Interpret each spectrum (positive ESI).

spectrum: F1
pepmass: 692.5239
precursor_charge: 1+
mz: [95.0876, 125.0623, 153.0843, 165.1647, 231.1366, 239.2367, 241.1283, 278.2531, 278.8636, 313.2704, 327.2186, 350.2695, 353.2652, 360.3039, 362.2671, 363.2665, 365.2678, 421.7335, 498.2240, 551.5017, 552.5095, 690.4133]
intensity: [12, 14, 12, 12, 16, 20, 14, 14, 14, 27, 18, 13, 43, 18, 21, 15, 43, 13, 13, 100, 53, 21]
ion: [null, null, null, null, "C15H19O2+", "C16H31O+", null, null, null, "C19H37O3+", null, "C21H36NO3+", "C21H37O4+", null, "C22H36NO3+", null, "C22H37O4+", null, null, "C35H67O4+ (C2H8NO4P lost)", null, null]
ID: Fragments are those of a phosphatidylethanolamine. Mass fits PE 32:0, C37H74NO8P, as [M+H]+. It comes off at 505 s.

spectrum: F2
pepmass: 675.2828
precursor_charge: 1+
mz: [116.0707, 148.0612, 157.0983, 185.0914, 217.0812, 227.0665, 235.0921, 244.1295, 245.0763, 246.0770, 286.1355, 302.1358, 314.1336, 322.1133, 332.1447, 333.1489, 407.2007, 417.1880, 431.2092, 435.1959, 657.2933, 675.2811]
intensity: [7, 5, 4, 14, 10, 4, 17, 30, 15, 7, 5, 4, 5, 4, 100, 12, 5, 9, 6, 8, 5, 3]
ion: ["C5H10NO2+", null, null, "C8H13N2O3+", null, null, null, "C10H18N3O4+", null, null, "C7H20N5O7+", null, "C13H20N3O6+", null, null, null, null, null, null, null, null, "precursor"]
ID: Ion C27H43N6O14+, likely [M+H]+ of C27H42N6O14; structure open. Estimated probability 0.93. It comes off at 164 s.

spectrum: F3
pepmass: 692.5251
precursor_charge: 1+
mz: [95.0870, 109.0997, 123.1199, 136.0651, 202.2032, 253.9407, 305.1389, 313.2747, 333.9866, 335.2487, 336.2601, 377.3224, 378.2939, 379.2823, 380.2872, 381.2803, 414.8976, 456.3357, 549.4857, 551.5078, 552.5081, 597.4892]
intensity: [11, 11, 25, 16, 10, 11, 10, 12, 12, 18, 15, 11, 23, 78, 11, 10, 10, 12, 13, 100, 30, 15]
ion: [null, "C8H13+", null, null, null, null, "C17H21O5+", "C19H37O3+", null, null, null, "C21H45O5+", null, "C23H39O4+", null, null, null, null, "C35H65O4+ (C2H10NO4P lost)", null, null, null]
ID: phosphatidylethanolamine; PE 32:0; C37H74NO8P; [M+H]+. It comes off at 518 s.

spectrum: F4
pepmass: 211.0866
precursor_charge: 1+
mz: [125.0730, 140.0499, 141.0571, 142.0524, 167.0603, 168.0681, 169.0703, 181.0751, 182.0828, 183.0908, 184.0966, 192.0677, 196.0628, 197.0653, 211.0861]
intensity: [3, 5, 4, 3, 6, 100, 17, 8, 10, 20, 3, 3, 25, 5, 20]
ion: [null, "C10H6N+ (C3H5NO lost)", null, null, "C11H7N2+ (C2H4O lost)", null, null, "C12H9N2+ (CH2O lost)", null, "C12H11N2+ (CO lost)", null, null, null, null, "precursor"]
ID: [M+H]+, C13H10N2O, Cn1c2cccc(=O)c-2nc2ccccc21, Pyocyanin [level 2]. It comes off at 19 s.

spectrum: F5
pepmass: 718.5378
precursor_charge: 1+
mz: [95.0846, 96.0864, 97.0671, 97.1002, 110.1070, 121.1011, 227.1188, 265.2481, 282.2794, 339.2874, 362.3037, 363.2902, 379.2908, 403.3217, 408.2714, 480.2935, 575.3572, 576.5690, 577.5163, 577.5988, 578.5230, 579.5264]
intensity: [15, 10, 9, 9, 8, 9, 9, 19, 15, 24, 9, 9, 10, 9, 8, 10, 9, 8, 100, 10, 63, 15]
ion: ["C7H11+", null, null, "C7H13+", null, "C9H13+", null, null, "C18H36NO+", "C21H39O3+", "C23H40NO2+", "C23H39O3+", null, null, null, null, null, "C38H74NO2+ (CH3O6P lost)", "C37H69O4+ (C2H8NO4P lost)", null, "C33H73NO4P+ (C6H4O4 lost)", null]
ID: Level 3: PE 34:1 | C39H76NO8P | [M+H]+. It comes off at 516 s.

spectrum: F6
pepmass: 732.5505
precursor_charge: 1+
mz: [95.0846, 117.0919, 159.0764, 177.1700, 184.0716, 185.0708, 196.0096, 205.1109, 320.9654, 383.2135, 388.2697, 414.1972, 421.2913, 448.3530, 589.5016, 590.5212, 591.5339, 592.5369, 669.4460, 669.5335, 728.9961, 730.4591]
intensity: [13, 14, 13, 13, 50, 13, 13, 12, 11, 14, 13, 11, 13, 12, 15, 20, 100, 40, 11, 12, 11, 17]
ion: ["C7H11+", "C6H13O2+", null, null, "C5H15NO4P+", null, null, null, null, null, null, null, null, "C24H51NO4P+", null, "C34H73NO4P+ (C6H6O4 lost)", "C38H71O4+ (C2H8NO4P lost)", null, null, null, null, null]
ID: Composition C40H79NO8P+; not identified further. Estimated probability 0.90. It comes off at 558 s.

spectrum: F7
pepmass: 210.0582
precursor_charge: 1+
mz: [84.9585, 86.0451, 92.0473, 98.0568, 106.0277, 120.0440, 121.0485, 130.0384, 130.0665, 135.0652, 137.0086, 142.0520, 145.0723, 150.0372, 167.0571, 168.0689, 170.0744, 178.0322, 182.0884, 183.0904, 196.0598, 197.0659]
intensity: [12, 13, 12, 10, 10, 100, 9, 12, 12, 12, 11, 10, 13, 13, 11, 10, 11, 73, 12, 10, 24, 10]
ion: [null, null, null, null, "C6H4NO+ (C4H8OS lost)", "C7H6NO+ (C3H6OS lost)", null, null, null, null, null, null, null, "C8H8NS+ (C2H4O2 lost)", null, null, null, "C9H8NOS+ (CH4O lost)", null, null, null, null]
ID: Ion C10H12NO2S+, likely [M+H]+ of C10H11NO2S; structure open. Estimated probability 0.90. It comes off at 251 s.

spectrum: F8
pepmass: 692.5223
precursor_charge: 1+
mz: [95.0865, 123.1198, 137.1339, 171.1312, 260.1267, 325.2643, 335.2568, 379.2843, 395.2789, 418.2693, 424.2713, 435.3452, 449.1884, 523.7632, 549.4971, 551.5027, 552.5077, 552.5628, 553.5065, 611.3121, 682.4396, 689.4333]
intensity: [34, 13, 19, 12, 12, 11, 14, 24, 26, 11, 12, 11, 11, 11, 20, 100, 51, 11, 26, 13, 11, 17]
ion: ["C7H11+", null, null, null, null, null, "C21H35O3+", "C23H39O4+", null, "C21H41NO5P+", null, null, null, null, "C32H70O4P+ (C5H5NO4 lost)", "C35H67O4+ (C2H8NO4P lost)", null, null, null, null, null, null]
ID: Fragments are those of a phosphatidylethanolamine. Mass fits PE 32:0, C37H74NO8P, as [M+H]+. It comes off at 522 s.

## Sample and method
Species named by the depositors: Homo sapiens
Mass spectrometer: maXis
Preparation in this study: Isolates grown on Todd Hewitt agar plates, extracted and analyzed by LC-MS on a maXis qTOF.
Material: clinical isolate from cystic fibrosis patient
Medium: Todd Hewitt agar
Data set: CF Strains Todd Hewitt Agar
Accession: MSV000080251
